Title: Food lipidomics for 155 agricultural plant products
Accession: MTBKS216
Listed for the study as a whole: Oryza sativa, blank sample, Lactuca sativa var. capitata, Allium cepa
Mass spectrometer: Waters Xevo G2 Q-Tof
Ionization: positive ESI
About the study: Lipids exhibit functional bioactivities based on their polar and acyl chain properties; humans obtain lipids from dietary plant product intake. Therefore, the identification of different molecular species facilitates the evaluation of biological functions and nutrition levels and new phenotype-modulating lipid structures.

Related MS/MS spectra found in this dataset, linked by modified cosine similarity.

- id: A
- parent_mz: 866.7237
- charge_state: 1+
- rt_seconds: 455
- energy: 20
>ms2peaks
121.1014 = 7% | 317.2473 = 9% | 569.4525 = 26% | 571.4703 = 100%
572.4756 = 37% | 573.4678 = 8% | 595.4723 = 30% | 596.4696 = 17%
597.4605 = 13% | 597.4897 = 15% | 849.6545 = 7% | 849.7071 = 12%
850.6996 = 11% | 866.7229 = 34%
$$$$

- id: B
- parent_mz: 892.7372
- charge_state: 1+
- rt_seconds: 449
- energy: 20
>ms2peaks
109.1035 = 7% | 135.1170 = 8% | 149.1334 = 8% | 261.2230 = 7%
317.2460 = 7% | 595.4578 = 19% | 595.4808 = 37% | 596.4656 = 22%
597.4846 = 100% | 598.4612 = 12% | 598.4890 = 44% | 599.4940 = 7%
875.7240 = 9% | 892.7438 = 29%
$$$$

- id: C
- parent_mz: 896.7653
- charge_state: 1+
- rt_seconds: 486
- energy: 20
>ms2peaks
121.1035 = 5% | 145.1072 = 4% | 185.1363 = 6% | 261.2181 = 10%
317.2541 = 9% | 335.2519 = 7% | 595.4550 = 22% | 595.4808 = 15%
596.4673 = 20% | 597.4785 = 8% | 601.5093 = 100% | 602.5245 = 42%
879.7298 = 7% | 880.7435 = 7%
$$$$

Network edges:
A to B: +26.0135, +C2H2
B to C: +4.0280, +H4

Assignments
A: [M+NH4]+ of TG 52:7, C55H92O6 (rule-based lipid annotation).
B: Ion formula C57H98NO6+; adduct and structure open.
C: Ion formula C57H102NO6+; adduct and structure open. Class: Glycerolipids.
